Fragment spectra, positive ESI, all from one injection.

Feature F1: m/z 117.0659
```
75.0558 [100.0] (C2H7N2O+ (C2H2O lost))
72.0450 [20.2] (C3H6NO+ (CH3NO lost))
69.0340 [7.4]
71.0497 [6.7]
74.0606 [6.5] (C3H8NO+ (HNCO lost))
56.9654 [6.4]
57.0453 [5.8] (C2H5N2+ (C2H4O2 lost))
94.0236 [5.5]
115.0542 [5.5]
57.0341 [5.4] (C3H5O+ (CH4N2O lost))
```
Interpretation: Likely formula C4H8N2O2 ([M+H]+, ion C4H9N2O2+). Elutes at 1469 s.
Candidates for C4H8N2O2 [M+H]+, with the chance of each: CC(=O)NNC(C)=O 22% | N-Acetylglycinamide, CC(=O)NCC(N)=O 11% | N-(formamidomethyl)acetamide, CC(=O)NCNC=O 5% | not listed 62%

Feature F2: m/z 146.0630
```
55.0549 [100.0] (C4H7+ (C2H5NOS lost))
61.0113 [63.7] (C2H5S+ (C4H7NO lost))
82.0656 [42.4] (C5H8N+ (CH4OS lost))
146.0634 [37.9] (C6H12NOS+ (precursor))
87.0267 [34.5] (C4H7S+ (C2H5NO lost))
65.0061 [31.0] (CH5OS+ (C5H7N lost))
101.0422 [28.2] (C5H9S+ (CH3NO lost))
98.0604 [27.8] (C5H8NO+ (CH4S lost))
75.0267 [12.2] (C3H7S+ (C3H5NO lost))
81.0339 [12.2] (C5H5O+ (CH7NS lost))
```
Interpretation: The ion is C6H12NOS+. Likely class: Sulfoxides. Elutes at 1470 s.

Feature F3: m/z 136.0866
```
136.0868 [100.0] (C7H10N3+ (precursor))
108.0558 [39.6] (C5H6N3+ (C2H4 lost))
91.0546 [35.9]
109.0762 [27.2] (C6H9N2+ (HCN lost))
96.0685 [23.3]
95.0607 [19.7] (C5H7N2+ (C2H3N lost))
93.0576 [17.8] (C6H7N+•)
81.0452 [14.6] (C4H5N2+ (C3H5N lost))
108.0810 [11.7]
68.0500 [10.3] (C4H6N+ (C3H4N2 lost))
```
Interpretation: The ion is C7H10N3+. Elutes at 1470 s.

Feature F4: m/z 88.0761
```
60.0450 [100.0] (C2H6NO+ (C2H4 lost))
88.0761 [87.8] (C4H10NO+ (precursor))
70.0657 [78.1] (C4H8N+ (H2O lost))
71.0133 [24.6]
56.9654 [14.8]
71.0497 [11.2] (C4H7O+ (NH3 lost))
53.0392 [4.7] (C4H5+ (H2O + NH3 lost))
58.0657 [2.9]
```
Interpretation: Likely formula C4H9NO ([M+H]+, ion C4H10NO+). Elutes at 1474 s.
Candidates for C4H9NO [M+H]+, with the chance of each: N-ethylacetamide, CCNC(C)=O 26% | 3-methylazetidin-2-ol, CC1CNC1O 6% | 1-methylazetidin-2-ol, CN1CCC1O 6% | 2-methylazetidin-2-ol, CC1(O)CCN1 4% | not listed 58%

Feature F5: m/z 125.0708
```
125.0710 [100.0] (C6H9N2O+ (precursor))
83.0608 [34.9] (C4H7N2+ (C2H2O lost))
97.0763 [20.3] (C5H9N2+ (CO lost))
84.0448 [19.3] (C4H6NO+ (C2H3N lost))
56.0501 [16.3] (C3H6N+ (C3H3NO lost))
84.0560 [15.7]
107.0606 [14.1] (C6H7N2+ (H2O lost))
80.0500 [8.3] (C5H6N+ (CH3NO lost))
97.0287 [5.8]
56.9654 [5.6]
```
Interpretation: The ion is C6H9N2O+. Elutes at 1475 s.

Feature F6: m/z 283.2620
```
283.2626 [100.0] (C18H35O2+ (precursor))
81.0704 [94.9] (C6H9+)
95.0858 [89.4] (C7H11+)
67.0548 [72.9] (C5H7+)
55.0549 [70.8] (C4H7+)
69.0704 [64.3] (C5H9+)
83.0860 [45.0] (C6H11+)
109.1013 [41.6] (C8H13+)
57.0705 [35.2] (C4H9+)
93.0702 [30.9] (C7H9+)
```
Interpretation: Likely formula C18H34O2 ([M+H]+, ion C18H35O2+). Elutes at 1477 s.

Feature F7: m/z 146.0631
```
55.0549 [100.0] (C4H7+ (C2H5NOS lost))
61.0112 [49.6] (C2H5S+ (C4H7NO lost))
82.0656 [38.8] (C5H8N+ (CH4OS lost))
65.0061 [37.0] (CH5OS+ (C5H7N lost))
87.0267 [32.8] (C4H7S+ (C2H5NO lost))
146.0633 [32.7] (C6H12NOS+ (precursor))
101.0422 [29.7] (C5H9S+ (CH3NO lost))
98.0604 [25.1] (C5H8NO+ (CH4S lost))
75.0268 [13.7] (C3H7S+ (C3H5NO lost))
70.0656 [9.9] (C4H8N+ (C2H4OS lost))
```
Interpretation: The ion is C6H12NOS+. Likely class: Sulfoxides. Elutes at 1480 s.

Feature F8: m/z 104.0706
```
62.0606 [100.0] (C2H8NO+ (C2H2O lost))
58.0657 [99.9] (C3H8N+ (CH2O2 lost))
60.9583 [75.5]
86.0605 [62.0] (C4H8NO+ (H2O lost))
61.0402 [39.6]
97.0079 [34.7]
81.0148 [30.2]
60.0450 [29.8] (C2H6NO+ (C2H4O lost))
61.0484 [29.6]
56.9654 [29.2]
```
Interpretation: Likely formula C4H9NO2 ([M+H]+, ion C4H10NO2+). Elutes at 1480 s.

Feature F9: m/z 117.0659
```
75.0558 [100.0] (C2H7N2O+ (C2H2O lost))
72.0450 [22.2] (C3H6NO+ (CH3NO lost))
69.0341 [7.5]
58.0294 [6.8] (C2H4NO+ (C2H5NO lost))
82.0532 [6.6]
74.0607 [5.6] (C3H8NO+ (HNCO lost))
72.0813 [5.6]
57.0342 [5.3] (C3H5O+ (CH4N2O lost))
56.9655 [5.1]
73.0290 [4.8] (C3H5O2+ (CH4N2 lost))
```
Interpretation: Likely formula C4H8N2O2 ([M+H]+, ion C4H9N2O2+). Elutes at 1481 s.
Candidates for C4H8N2O2 [M+H]+, with the chance of each: CC(=O)NNC(C)=O 23% | N-Acetylglycinamide, CC(=O)NCC(N)=O 11% | N-(formamidomethyl)acetamide, CC(=O)NCNC=O 5% | not listed 61%

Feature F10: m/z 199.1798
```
74.0970 [100.0] (C4H12N+)
199.1802 [25.5] (C11H23N2O+ (precursor))
100.0760 [19.4] (C5H10NO+ (C6H13N lost))
55.0548 [15.7] (C4H7+)
72.0450 [15.0] (C3H6NO+)
125.0024 [14.8]
97.0079 [12.7]
83.0860 [12.5] (C6H11+)
79.0547 [7.4] (C6H7+)
158.0029 [6.4]
```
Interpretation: Likely formula C11H22N2O ([M+H]+, ion C11H23N2O+). Elutes at 1482 s.
Candidates for C11H22N2O [M+H]+, with the chance of each: 3-cyclohexyl-1,1-diethylurea, CCN(CC)C(=O)NC1CCCCC1 22% | 3-(cyclopentylmethyl)-1,1-diethylurea, CCN(CC)C(=O)NCC1CCCC1 4% | not listed 74%

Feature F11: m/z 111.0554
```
111.0555 [100.0] (C5H7N2O+ (precursor))
83.0609 [44.0] (C4H7N2+ (CO lost))
69.0453 [23.4] (C3H5N2+ (C2H2O lost))
56.9654 [17.9]
70.0293 [17.5] (C3H4NO+ (C2H3N lost))
94.0291 [16.0] (C5H4NO+ (NH3 lost))
88.0046 [13.6]
55.0548 [10.8] (C4H7+ (CN2O lost))
70.0656 [10.7]
79.0184 [10.0]
```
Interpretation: The ion is C5H7N2O+. Elutes at 1482 s.

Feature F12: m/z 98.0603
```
56.0501 [100.0] (C3H6N+ (C2H2O lost))
56.9654 [20.1]
98.0604 [17.2] (C5H8NO+ (precursor))
70.0656 [8.2] (C4H8N+ (CO lost))
57.0453 [6.5]
55.0548 [2.4]
72.9377 [2.1]
```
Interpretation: Tentative composition C5H8NO+. May be an in-source fragment. Elutes at 1483 s.

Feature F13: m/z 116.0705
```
74.0606 [100.0] (C3H8NO+ (C2H2O lost))
56.9654 [82.6]
93.0370 [81.6]
70.0657 [63.7] (C4H8N+ (CH2O2 lost))
75.0266 [53.2]
116.0708 [51.1] (C5H10NO2+ (precursor))
74.0242 [35.5] (C2H4NO2+ (C3H6 lost))
88.0761 [33.6] (C4H10NO+ (CO lost))
71.0497 [29.3] (C4H7O+ (CH3NO lost))
99.0444 [21.8] (C5H7O2+ (NH3 lost))
```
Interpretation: Likely formula C5H9NO2 ([M+H]+, ion C5H10NO2+). Elutes at 1483 s.
Candidates for C5H9NO2 [M+H]+, with the chance of each: Allylglycine, C=CCC(N)C(=O)O 8% | Proline, O=C(O)C1CCCN1 8% | 3-amino-5-methyloxolan-2-one, CC1CC(N)C(=O)O1 4% | not listed 80%

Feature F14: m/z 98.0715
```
56.0501 [100.0] (C3H6N+ (CH2N2 lost))
98.0716 [51.6] (C4H8N3+ (precursor))
56.9654 [20.7]
70.0657 [7.5]
57.0453 [5.6] (C2H5N2+ (C2H3N lost))
87.0045 [2.7]
72.9377 [2.3]
55.0548 [2.1]
```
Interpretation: Likely formula C4H7N3 ([M+H]+, ion C4H8N3+). Elutes at 1485 s.

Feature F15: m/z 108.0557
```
108.0558 [100.0] (C5H6N3+ (precursor))
81.0452 [15.5] (C4H5N2+ (HCN lost))
67.0297 [11.4] (C3H3N2+ (C2H3N lost))
54.0345 [3.8] (C3H4N+ (C2H2N2 lost))
93.0576 [3.1]
68.0375 [1.9]
56.0501 [1.4]
56.9654 [1.0]
80.0499 [0.8]
66.0343 [0.8] (C4H4N+ (CH2N2 lost))
```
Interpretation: The ion is C5H6N3+. Elutes at 1485 s.

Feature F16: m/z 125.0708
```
125.0710 [100.0] (C6H9N2O+ (precursor))
83.0608 [34.1] (C4H7N2+ (C2H2O lost))
84.0448 [21.5] (C4H6NO+ (C2H3N lost))
56.0501 [18.7] (C3H6N+ (C3H3NO lost))
97.0763 [18.0] (C5H9N2+ (CO lost))
107.0606 [14.0] (C6H7N2+ (H2O lost))
84.0561 [12.3]
80.0499 [8.6] (C5H6N+ (CH3NO lost))
79.0547 [6.0]
82.0053 [5.3]
```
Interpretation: The ion is C6H9N2O+. Elutes at 1487 s.

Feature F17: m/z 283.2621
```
283.2627 [100.0] (C18H35O2+ (precursor))
81.0703 [98.7] (C6H9+)
95.0859 [84.5] (C7H11+)
67.0548 [83.4] (C5H7+)
55.0548 [68.9] (C4H7+)
69.0704 [67.5] (C5H9+)
83.0859 [44.7] (C6H11+)
109.1013 [44.4] (C8H13+)
57.0705 [31.1] (C4H9+)
135.1169 [29.3] (C10H15+)
```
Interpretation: Likely formula C18H34O2 ([M+H]+, ion C18H35O2+). Elutes at 1489 s.

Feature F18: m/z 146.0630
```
55.0548 [100.0] (C4H7+ (C2H5NOS lost))
61.0112 [56.9] (C2H5S+ (C4H7NO lost))
101.0422 [36.9] (C5H9S+ (CH3NO lost))
82.0656 [36.1] (C5H8N+ (CH4OS lost))
146.0633 [36.1] (C6H12NOS+ (precursor))
65.0061 [33.1] (CH5OS+ (C5H7N lost))
87.0267 [31.7] (C4H7S+ (C2H5NO lost))
98.0603 [22.6] (C5H8NO+ (CH4S lost))
75.0267 [13.6] (C3H7S+ (C3H5NO lost))
129.0368 [10.5] (C6H9OS+ (NH3 lost))
```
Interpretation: The ion is C6H12NOS+. Likely class: Sulfoxides. Elutes at 1491 s.

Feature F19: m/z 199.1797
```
74.0970 [100.0] (C4H12N+)
199.1802 [31.9] (C11H23N2O+ (precursor))
100.0760 [22.7] (C5H10NO+ (C6H13N lost))
72.0449 [17.3] (C3H6NO+)
55.0549 [17.3] (C4H7+)
83.0860 [11.4] (C6H11+)
97.0079 [11.4]
125.0026 [11.2]
69.0705 [8.2] (C5H9+)
93.0370 [7.7]
```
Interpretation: Likely formula C11H22N2O ([M+H]+, ion C11H23N2O+). Elutes at 1493 s.
Candidates for C11H22N2O [M+H]+, with the chance of each: 3-cyclohexyl-1,1-diethylurea, CCN(CC)C(=O)NC1CCCCC1 22% | 3-(cyclopentylmethyl)-1,1-diethylurea, CCN(CC)C(=O)NCC1CCCC1 4% | not listed 74%

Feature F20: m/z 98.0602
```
56.0501 [100.0] (C3H6N+ (C2H2O lost))
98.0604 [18.3] (C5H8NO+ (precursor))
56.9654 [18.0]
70.0657 [7.6] (C4H8N+ (CO lost))
57.0453 [5.5]
55.0548 [2.5]
72.9377 [2.2]
```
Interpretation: Tentative composition C5H8NO+. May be an in-source fragment. Elutes at 1494 s.

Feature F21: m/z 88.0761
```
60.0450 [100.0] (C2H6NO+ (C2H4 lost))
70.0657 [80.9] (C4H8N+ (H2O lost))
88.0761 [78.9] (C4H10NO+ (precursor))
71.0133 [22.4]
56.9654 [13.4]
71.0497 [10.9] (C4H7O+ (NH3 lost))
53.0393 [5.7] (C4H5+ (H2O + NH3 lost))
58.0657 [2.9]
58.0293 [2.2]
```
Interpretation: Likely formula C4H9NO ([M+H]+, ion C4H10NO+). Elutes at 1497 s.
Candidates for C4H9NO [M+H]+, with the chance of each: N-ethylacetamide, CCNC(C)=O 26% | 3-methylazetidin-2-ol, CC1CNC1O 6% | 1-methylazetidin-2-ol, CN1CCC1O 6% | 2-methylazetidin-2-ol, CC1(O)CCN1 4% | not listed 58%

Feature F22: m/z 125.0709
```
125.0709 [100.0] (C6H9N2O+ (precursor))
83.0608 [36.5] (C4H7N2+ (C2H2O lost))
97.0763 [22.7] (C5H9N2+ (CO lost))
84.0448 [20.4] (C4H6NO+ (C2H3N lost))
107.0606 [16.8] (C6H7N2+ (H2O lost))
56.0501 [15.8] (C3H6N+ (C3H3NO lost))
84.0561 [10.9]
80.0499 [6.5] (C5H6N+ (CH3NO lost))
79.0547 [5.8]
97.0285 [5.6]
```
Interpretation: The ion is C6H9N2O+. Elutes at 1499 s.

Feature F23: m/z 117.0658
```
75.0558 [100.0] (C2H7N2O+ (C2H2O lost))
72.0449 [17.2] (C3H6NO+ (CH3NO lost))
56.9654 [8.7]
74.0606 [7.9] (C3H8NO+ (HNCO lost))
71.0497 [7.1]
57.0454 [5.4] (C2H5N2+ (C2H4O2 lost))
93.0371 [4.1]
115.0542 [3.8]
57.0341 [3.8]
99.0445 [3.2]
```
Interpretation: Likely formula C4H8N2O2 ([M+H]+, ion C4H9N2O2+). Elutes at 1500 s.
Candidates for C4H8N2O2 [M+H]+, with the chance of each: CC(=O)NNC(C)=O 22% | N-Acetylglycinamide, CC(=O)NCC(N)=O 11% | N-(formamidomethyl)acetamide, CC(=O)NCNC=O 5% | not listed 62%

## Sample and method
Organism: Arabidopsis thaliana
Mass spectrometer: Q Exactive
Study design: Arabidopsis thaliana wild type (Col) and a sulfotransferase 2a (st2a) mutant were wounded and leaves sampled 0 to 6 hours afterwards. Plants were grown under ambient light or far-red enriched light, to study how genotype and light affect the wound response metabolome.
Treatment: wounding
Extract: methanol-water (1:1)
Method: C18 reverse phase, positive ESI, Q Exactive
Time: 0 h after wounding
Setting: ambient light
Genotype: wild type (Col)
Material: leaves
Project: Athaliana WT mutant 0-6h positive mode
Accession: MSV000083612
